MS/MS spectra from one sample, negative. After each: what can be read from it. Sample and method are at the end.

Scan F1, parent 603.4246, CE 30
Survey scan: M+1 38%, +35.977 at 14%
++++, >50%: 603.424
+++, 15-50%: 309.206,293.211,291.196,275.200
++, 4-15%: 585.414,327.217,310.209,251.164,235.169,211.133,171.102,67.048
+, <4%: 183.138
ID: Composition C36H59O7-; not identified further. Elutes at 287 s.
Annotated peaks: 171.102 = C9H15O3-; 183.138 = C11H19O2-; 211.133 = C12H19O3-; 235.169 = C15H23O2-; 251.164 = C15H23O3-; 275.200 = C18H27O2-; 291.196 = C18H27O3-; 293.211 = C18H29O3-; 309.206 = C18H29O4-; 327.217 = C18H31O5-; 585.414 = C36H57O6- (H2O lost); 603.424 = C36H59O7- precursor

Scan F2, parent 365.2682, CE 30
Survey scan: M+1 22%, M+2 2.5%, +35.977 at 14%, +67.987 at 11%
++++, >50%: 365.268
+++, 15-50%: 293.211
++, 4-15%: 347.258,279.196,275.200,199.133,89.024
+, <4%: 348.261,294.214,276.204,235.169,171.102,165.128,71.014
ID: Ion C22H37O4-, likely [M-H]- of C22H38O4; structure open. Elutes at 288 s.
Annotated peaks: 71.014 = C3H3O2-; 89.024 = C3H5O3-; 165.128 = C11H17O-; 171.102 = C9H15O3-; 199.133 = C11H19O3-; 235.169 = C15H23O2-; 275.200 = C18H27O2- (C4H10O2 lost); 279.196 = C17H27O3- (C5H10O lost); 293.211 = C18H29O3- (C4H8O lost); 347.258 = C22H35O3- (H2O lost); 365.268 = C22H37O4- precursor

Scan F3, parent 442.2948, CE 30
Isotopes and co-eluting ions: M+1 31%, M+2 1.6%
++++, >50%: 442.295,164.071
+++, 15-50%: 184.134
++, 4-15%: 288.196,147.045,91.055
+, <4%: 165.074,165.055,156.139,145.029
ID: Ion C27H40NO4-, likely [M-H]- of C27H41NO4; structure open. Class: Carboxylic acids and derivatives. Elutes at 290 s.
Annotated peaks: 91.055 = C7H7-; 145.029 = C9H5O2-; 147.045 = C9H7O2-; 164.071 = C9H10NO2-; 184.134 = C10H18NO2-; 288.196 = C18H26NO2-; 442.295 = C27H40NO4- precursor

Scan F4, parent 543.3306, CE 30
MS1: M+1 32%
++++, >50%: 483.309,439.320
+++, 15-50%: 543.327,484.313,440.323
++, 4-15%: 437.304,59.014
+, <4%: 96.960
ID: Composition C32H47O7-; not identified further. Elutes at 294 s.
Annotated peaks: 59.014 = C2H3O2-; 437.304 = C29H41O3-; 439.320 = C29H43O3-; 483.309 = C30H43O5- (C2H4O2 lost); 543.327 = C32H47O7- precursor

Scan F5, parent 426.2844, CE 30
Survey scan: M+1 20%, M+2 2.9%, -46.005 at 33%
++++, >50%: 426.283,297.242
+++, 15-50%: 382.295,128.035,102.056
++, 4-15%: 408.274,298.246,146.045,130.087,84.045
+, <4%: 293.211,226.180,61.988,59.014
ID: Composition C23H40NO6-; not identified further. Class: Carboxylic acids and derivatives. Elutes at 288 s.
Annotated peaks: 59.014 = C2H3O2-; 84.045 = C4H6NO-; 102.056 = C4H8NO2-; 128.035 = C5H6NO3-; 130.087 = C6H12NO2-; 146.045 = C5H8NO4-; 226.180 = C13H24NO2-; 293.211 = C18H29O3-; 297.242 = C18H33O3-; 382.295 = C22H40NO4- (CO2 lost); 408.274 = C23H38NO5- (H2O lost); 426.283 = C23H40NO6- precursor

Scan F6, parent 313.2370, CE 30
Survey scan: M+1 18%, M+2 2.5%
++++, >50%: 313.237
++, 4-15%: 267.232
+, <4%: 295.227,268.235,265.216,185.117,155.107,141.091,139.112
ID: Composition C18H33O4-; not identified further. Class: Fatty Acyls. Elutes at 282 s.
Annotated peaks: 139.112 = C9H15O-; 141.091 = C8H13O2-; 155.107 = C9H15O2-; 185.117 = C10H17O3-; 265.216 = C17H29O2- (CH4O2 lost); 267.232 = C17H31O2- (CH2O2 lost); 295.227 = C18H31O3- (H2O lost); 313.237 = C18H33O4- precursor

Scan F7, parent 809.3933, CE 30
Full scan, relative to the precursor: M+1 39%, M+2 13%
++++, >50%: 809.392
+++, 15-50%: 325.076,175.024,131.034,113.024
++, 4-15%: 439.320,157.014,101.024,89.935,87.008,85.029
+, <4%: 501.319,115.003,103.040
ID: Ion C41H61O16-, likely [M-H]- of C41H62O16; structure open. Elutes at 301 s.
Annotated peaks: 85.029 = C4H5O2-; 87.008 = C3H3O3-; 101.024 = C4H5O3-; 103.040 = C4H7O3-; 113.024 = C5H5O3-; 115.003 = C4H3O4-; 131.034 = C5H7O4-; 157.014 = C6H5O5-; 175.024 = C6H7O6-; 325.076 = C11H17O11-; 439.320 = C29H43O3-; 501.319 = C30H45O6-; 809.392 = C41H61O16- precursor

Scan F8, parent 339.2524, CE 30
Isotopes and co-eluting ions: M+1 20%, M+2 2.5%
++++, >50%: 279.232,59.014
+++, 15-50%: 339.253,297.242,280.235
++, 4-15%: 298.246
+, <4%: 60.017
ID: Composition C20H35O4-; not identified further. Class: Fatty Acyls. Elutes at 295 s.
Annotated peaks: 59.014 = C2H3O2-; 279.232 = C18H31O2- (C2H4O2 lost); 297.242 = C18H33O3- (C2H2O lost); 339.253 = C20H35O4- precursor

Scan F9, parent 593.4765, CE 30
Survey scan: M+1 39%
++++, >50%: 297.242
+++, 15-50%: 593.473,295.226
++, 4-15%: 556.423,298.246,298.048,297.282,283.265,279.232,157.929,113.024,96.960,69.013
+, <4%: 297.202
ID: Composition C36H65O6-; not identified further. Class: Fatty Acyls. Elutes at 280 s.
Annotated peaks: 113.024 = C5H5O3-; 279.232 = C18H31O2-; 295.226 = C18H31O3-; 297.242 = C18H33O3-; 593.473 = C36H65O6- precursor

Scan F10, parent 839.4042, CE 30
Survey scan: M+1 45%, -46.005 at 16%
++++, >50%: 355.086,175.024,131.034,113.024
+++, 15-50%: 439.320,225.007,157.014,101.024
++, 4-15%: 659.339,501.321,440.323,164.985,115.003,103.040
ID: Composition C42H63O17-; not identified further. Elutes at 298 s.
Annotated peaks: 101.024 = C4H5O3-; 103.040 = C4H7O3-; 113.024 = C5H5O3-; 115.003 = C4H3O4-; 131.034 = C5H7O4-; 157.014 = C6H5O5-; 175.024 = C6H7O6-; 355.086 = C12H19O12-; 439.320 = C29H43O3-; 501.321 = C30H45O6-

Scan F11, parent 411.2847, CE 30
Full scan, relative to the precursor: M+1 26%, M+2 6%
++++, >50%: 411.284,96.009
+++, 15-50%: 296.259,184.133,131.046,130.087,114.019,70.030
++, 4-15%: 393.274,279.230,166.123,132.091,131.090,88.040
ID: Ion C22H39N2O5-, likely [M-H]- of C22H40N2O5; structure open. Class: Carboxylic acids and derivatives. Elutes at 285 s.
Annotated peaks: 70.030 = C3H4NO-; 88.040 = C3H6NO2-; 96.009 = C4H2NO2-; 114.019 = C4H4NO3-; 130.087 = C6H12NO2-; 131.046 = C4H7N2O3-; 166.123 = C10H16NO-; 184.133 = C10H18NO2-; 296.259 = C18H34NO2-; 393.274 = C22H37N2O4- (H2O lost); 411.284 = C22H39N2O5- precursor

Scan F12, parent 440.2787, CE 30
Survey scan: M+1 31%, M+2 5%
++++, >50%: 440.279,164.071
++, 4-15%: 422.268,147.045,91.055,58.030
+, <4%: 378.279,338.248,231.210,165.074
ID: Ion C27H38NO4-, likely [M-H]- of C27H39NO4; structure open. Class: Carboxylic acids and derivatives. Elutes at 284 s.
Annotated peaks: 58.030 = C2H4NO-; 91.055 = C7H7-; 147.045 = C9H7O2-; 164.071 = C9H10NO2-; 422.268 = C27H36NO3- (H2O lost); 440.279 = C27H38NO4- precursor

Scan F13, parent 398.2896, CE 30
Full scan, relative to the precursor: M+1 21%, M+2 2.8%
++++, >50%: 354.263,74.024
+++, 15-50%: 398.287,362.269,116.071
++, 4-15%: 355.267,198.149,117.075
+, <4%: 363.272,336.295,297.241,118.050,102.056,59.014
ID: Ion C22H40NO5-, likely [M-H]- of C22H41NO5; structure open. Class: Carboxylic acids and derivatives. Elutes at 288 s.
Annotated peaks: 74.024 = C2H4NO2-; 116.071 = C5H10NO2-; 198.149 = C11H20NO2-; 354.263 = C20H36NO4- (C2H4O lost); 362.269 = C22H36NO3- (2 H2O lost); 398.287 = C22H40NO5- precursor

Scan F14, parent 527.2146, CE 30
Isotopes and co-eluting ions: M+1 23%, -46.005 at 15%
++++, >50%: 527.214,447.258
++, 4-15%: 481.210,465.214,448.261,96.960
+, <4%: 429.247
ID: Composition C22H39O12S-; not identified further. Class: Fatty Acyls. Elutes at 294 s.
Annotated peaks: 96.960 = HO4S-; 447.258 = C22H39O9- (SO3 lost); 465.214 = C21H37O9S- (CH2O3 lost); 481.210 = C21H37O10S- (CH2O2 lost); 527.214 = C22H39O12S- precursor

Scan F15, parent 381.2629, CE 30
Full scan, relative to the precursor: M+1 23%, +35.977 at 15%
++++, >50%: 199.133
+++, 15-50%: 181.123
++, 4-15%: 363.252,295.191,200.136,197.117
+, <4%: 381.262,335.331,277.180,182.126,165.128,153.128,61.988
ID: Composition C22H37O5-; not identified further. Elutes at 279 s.
Annotated peaks: 181.123 = C11H17O2-; 197.117 = C11H17O3-; 199.133 = C11H19O3-; 295.191 = C17H27O4- (C5H10O lost); 363.252 = C22H35O4- (H2O lost); 381.262 = C22H37O5- precursor

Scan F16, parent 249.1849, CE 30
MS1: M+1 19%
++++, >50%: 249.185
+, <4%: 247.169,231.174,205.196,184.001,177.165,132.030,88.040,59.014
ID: Composition C16H25O2-; not identified further. Class: Fatty Acyls. Possibly formed in the source. Elutes at 290 s.
Annotated peaks: 59.014 = C2H3O2-; 177.165 = C13H21- (C3H4O2 lost); 205.196 = C15H25- (CO2 lost); 231.174 = C16H23O- (H2O lost); 249.185 = C16H25O2- precursor

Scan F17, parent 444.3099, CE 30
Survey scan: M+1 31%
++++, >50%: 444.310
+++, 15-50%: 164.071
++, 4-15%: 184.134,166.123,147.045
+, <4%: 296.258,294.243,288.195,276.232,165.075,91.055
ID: Ion C27H42NO4-, likely [M-H]- of C27H43NO4; structure open. Class: Carboxylic acids and derivatives. Elutes at 301 s.
Annotated peaks: 91.055 = C7H7-; 147.045 = C9H7O2-; 164.071 = C9H10NO2-; 166.123 = C10H16NO-; 184.134 = C10H18NO2-; 296.258 = C18H34NO2-; 444.310 = C27H42NO4- precursor

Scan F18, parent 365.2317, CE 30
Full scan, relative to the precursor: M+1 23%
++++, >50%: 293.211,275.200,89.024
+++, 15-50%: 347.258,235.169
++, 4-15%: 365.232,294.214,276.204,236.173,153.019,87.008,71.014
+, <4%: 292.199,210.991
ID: Composition C21H33O5-; not identified further. Class: Fatty Acyls. Elutes at 286 s.
Annotated peaks: 71.014 = C3H3O2-; 87.008 = C3H3O3-; 89.024 = C3H5O3-; 153.019 = C7H5O4-; 235.169 = C15H23O2-; 275.200 = C18H27O2- (C3H6O3 lost); 293.211 = C18H29O3- (C3H4O2 lost); 365.232 = C21H33O5- precursor

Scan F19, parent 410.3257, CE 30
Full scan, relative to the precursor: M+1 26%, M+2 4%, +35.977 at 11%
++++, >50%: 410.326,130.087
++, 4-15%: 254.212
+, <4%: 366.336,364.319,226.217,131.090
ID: Composition C24H44NO4-; not identified further. Class: Carboxylic acids and derivatives. Elutes at 292 s.
Annotated peaks: 130.087 = C6H12NO2-; 254.212 = C15H28NO2-; 410.326 = C24H44NO4- precursor

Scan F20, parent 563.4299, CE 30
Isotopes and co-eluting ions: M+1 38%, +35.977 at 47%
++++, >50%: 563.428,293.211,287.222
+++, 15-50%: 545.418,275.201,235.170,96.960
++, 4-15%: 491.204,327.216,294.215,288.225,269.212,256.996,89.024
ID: Composition C34H59O6-; not identified further. Class: Glycerolipids. Elutes at 299 s.
Annotated peaks: 89.024 = C3H5O3-; 235.170 = C15H23O2-; 269.212 = C16H29O3-; 275.201 = C18H27O2-; 287.222 = C16H31O4-; 293.211 = C18H29O3-; 327.216 = C18H31O5-; 545.418 = C34H57O5- (H2O lost); 563.428 = C34H59O6- precursor

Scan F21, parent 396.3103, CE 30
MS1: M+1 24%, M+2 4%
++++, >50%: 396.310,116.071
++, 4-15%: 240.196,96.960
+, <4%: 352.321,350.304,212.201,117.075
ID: Ion C23H42NO4-, likely [M-H]- of C23H43NO4; structure open. Class: Carboxylic acids and derivatives. Elutes at 290 s.
Annotated peaks: 116.071 = C5H10NO2-; 240.196 = C14H26NO2-; 352.321 = C22H42NO2- (CO2 lost); 396.310 = C23H42NO4- precursor

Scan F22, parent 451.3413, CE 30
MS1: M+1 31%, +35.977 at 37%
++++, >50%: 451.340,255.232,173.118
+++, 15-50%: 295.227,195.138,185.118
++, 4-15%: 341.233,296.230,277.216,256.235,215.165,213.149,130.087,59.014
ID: Ion C27H47O5-, likely [M-H]- of C27H48O5; structure open. Elutes at 298 s.
Annotated peaks: 59.014 = C2H3O2-; 173.118 = C9H17O3-; 185.118 = C10H17O3-; 195.138 = C12H19O2-; 213.149 = C12H21O3-; 215.165 = C12H23O3-; 255.232 = C16H31O2-; 277.216 = C18H29O2-; 295.227 = C18H31O3-; 341.233 = C19H33O5-; 451.340 = C27H47O5- precursor
Possible structures for C27H48O5 [M-H]- (probability): CCCCCC=CCC=CC(O)CCCCCCC(=O)OCCCCCCCCC(=O)O (in silico): 5%; CCCCCC1C=CC(CCCCCC(C(=O)O)C(O)CCC2(O)CCCCC2)C(O)C1: 4%; CCCCCC1OC1CC=CCCCCCCCC(=O)OCCCCCCCCC(=O)O (in silico): 3%; something else: 88%

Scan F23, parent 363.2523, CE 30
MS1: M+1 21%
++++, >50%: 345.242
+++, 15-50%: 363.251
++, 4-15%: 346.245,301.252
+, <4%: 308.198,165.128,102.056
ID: Ion C22H35O4-, likely [M-H]- of C22H36O4; structure open. Elutes at 296 s.
Annotated peaks: 301.252 = C21H33O- (CH2O3 lost); 345.242 = C22H33O3- (H2O lost); 363.251 = C22H35O4- precursor
Possible structures for C22H36O4 [M-H]- (probability): 16,16-dimethyl Prostaglandin A1, CCCCC(C)(C)C(O)C=CC1C=CC(=O)C1CCCCCCC(=O)O: 19%; something else: 81%

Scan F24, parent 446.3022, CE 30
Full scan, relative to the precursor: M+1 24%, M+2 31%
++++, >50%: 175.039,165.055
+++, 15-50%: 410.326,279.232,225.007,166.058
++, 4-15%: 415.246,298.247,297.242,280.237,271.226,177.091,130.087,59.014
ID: Ion C24H45ClNO4-, likely [M+Cl]- of C24H45NO4; structure open. Class: Carboxylic acids and derivatives. This ion alone may not settle the call. Elutes at 293 s.
Annotated peaks: 59.014 = C2H3O2-; 130.087 = C6H12NO2-; 165.055 = C9H9O3-; 177.091 = C11H13O2-; 271.226 = C16H31O3-; 279.232 = C18H31O2-; 297.242 = C18H33O3-; 410.326 = C24H44NO4- (HCl lost)

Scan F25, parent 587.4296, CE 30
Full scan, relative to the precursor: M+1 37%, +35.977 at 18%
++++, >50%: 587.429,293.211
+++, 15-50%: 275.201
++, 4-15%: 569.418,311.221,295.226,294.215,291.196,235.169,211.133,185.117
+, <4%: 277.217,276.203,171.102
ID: Best ion formula, uncertain: C36H59O6-. Elutes at 299 s.
Annotated peaks: 171.102 = C9H15O3-; 185.117 = C10H17O3-; 211.133 = C12H19O3-; 235.169 = C15H23O2-; 275.201 = C18H27O2-; 277.217 = C18H29O2-; 291.196 = C18H27O3-; 293.211 = C18H29O3-; 295.226 = C18H31O3-; 311.221 = C18H31O4-; 569.418 = C36H57O5- (H2O lost); 587.429 = C36H59O6- precursor

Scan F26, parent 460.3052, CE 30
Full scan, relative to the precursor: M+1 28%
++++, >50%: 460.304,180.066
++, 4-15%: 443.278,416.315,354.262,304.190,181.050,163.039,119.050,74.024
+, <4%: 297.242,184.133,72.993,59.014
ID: Ion C27H42NO5-, likely [M-H]- of C27H43NO5; structure open. Class: Carboxylic acids and derivatives. Elutes at 285 s.
Annotated peaks: 59.014 = C2H3O2-; 72.993 = C2HO3-; 74.024 = C2H4NO2-; 119.050 = C8H7O-; 163.039 = C9H7O3-; 180.066 = C9H10NO3-; 181.050 = C9H9O4-; 184.133 = C10H18NO2-; 297.242 = C18H33O3-; 304.190 = C18H26NO3-; 354.262 = C20H36NO4-; 416.315 = C26H42NO3- (CO2 lost); 443.278 = C27H39O5- (NH3 lost); 460.304 = C27H42NO5- precursor

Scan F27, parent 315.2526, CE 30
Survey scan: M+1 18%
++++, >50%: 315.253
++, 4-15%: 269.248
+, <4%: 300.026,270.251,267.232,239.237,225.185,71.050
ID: Composition C18H35O4-; not identified further. Class: Fatty Acyls. Elutes at 283 s.
Annotated peaks: 71.050 = C4H7O-; 225.185 = C14H25O2- (C4H10O2 lost); 239.237 = C16H31O- (C2H4O3 lost); 267.232 = C17H31O2- (CH4O2 lost); 269.248 = C17H33O2- (CH2O2 lost); 315.253 = C18H35O4- precursor

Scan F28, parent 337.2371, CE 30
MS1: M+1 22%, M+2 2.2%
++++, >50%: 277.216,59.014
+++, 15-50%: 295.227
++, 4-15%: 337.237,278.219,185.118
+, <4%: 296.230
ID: Composition C20H33O4-; not identified further. Elutes at 289 s.
Annotated peaks: 59.014 = C2H3O2-; 185.118 = C10H17O3-; 277.216 = C18H29O2- (C2H4O2 lost); 295.227 = C18H31O3- (C2H2O lost); 337.237 = C20H33O4- precursor

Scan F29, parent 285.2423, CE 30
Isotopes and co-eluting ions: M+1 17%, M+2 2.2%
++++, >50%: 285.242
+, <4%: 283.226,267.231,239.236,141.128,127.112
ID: Composition C17H33O3-; not identified further. Class: Fatty Acyls. Elutes at 286 s.
Annotated peaks: 127.112 = C8H15O-; 141.128 = C9H17O-; 239.236 = C16H31O- (CH2O2 lost); 267.231 = C17H31O2- (H2O lost); 285.242 = C17H33O3- precursor

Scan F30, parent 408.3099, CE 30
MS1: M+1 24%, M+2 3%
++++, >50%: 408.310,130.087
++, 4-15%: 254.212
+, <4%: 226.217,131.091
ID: Ion C24H42NO4-, likely [M-H]- of C24H43NO4; structure open. Class: Carboxylic acids and derivatives. Elutes at 285 s.
Annotated peaks: 130.087 = C6H12NO2-; 254.212 = C15H28NO2-; 408.310 = C24H42NO4- precursor

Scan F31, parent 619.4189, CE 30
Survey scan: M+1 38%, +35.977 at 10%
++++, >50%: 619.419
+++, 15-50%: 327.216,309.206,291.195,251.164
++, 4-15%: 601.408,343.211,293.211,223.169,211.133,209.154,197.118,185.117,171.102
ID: Best ion formula, uncertain: C36H59O8-. Elutes at 279 s.
Annotated peaks: 171.102 = C9H15O3-; 185.117 = C10H17O3-; 197.118 = C11H17O3-; 209.154 = C13H21O2-; 211.133 = C12H19O3-; 223.169 = C14H23O2-; 251.164 = C15H23O3-; 291.195 = C18H27O3-; 293.211 = C18H29O3-; 309.206 = C18H29O4-; 327.216 = C18H31O5-; 343.211 = C18H31O6-; 601.408 = C36H57O7- (H2O lost); 619.419 = C36H59O8- precursor

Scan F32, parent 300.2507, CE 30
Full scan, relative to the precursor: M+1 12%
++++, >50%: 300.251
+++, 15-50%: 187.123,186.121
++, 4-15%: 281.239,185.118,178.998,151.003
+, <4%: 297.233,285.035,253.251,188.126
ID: Not annotated. Elutes at 283 s.

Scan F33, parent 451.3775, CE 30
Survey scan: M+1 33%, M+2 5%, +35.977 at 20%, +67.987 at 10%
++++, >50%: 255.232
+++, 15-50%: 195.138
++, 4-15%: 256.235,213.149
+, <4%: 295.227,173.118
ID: Ion C28H51O4-, likely [M-H]- of C28H52O4; structure open. Elutes at 300 s.
Annotated peaks: 195.138 = C12H19O2-; 213.149 = C12H21O3-; 255.232 = C16H31O2-
Possible structures for C28H52O4 [M-H]- (probability): CCCC=CC(CCCCCC(=O)O)OC(=O)CCCCCCCCCCCCCCC (in silico): 6%; CCCCCCC=CCC(CC(=O)O)OC(=O)CCCCCCCCCCCCCCC (in silico): 4%; something else: 90%

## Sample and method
Sample origin: Medicago sativa (alfalfa silage)
Instrument: Thermo Orbitrap Exploris 120
Material: alfalfa silage
Treatment: Lactiplantibacillus plantarum BX62 inoculation
Method: negative mode
Sample metadata: sample source: BX62 Silage; factor: BX62 inoculation; chromatography: Reversed phase; Phenomenex Kinetex HILIC (50 x 2.1 mm, 2.6 μm)
Title: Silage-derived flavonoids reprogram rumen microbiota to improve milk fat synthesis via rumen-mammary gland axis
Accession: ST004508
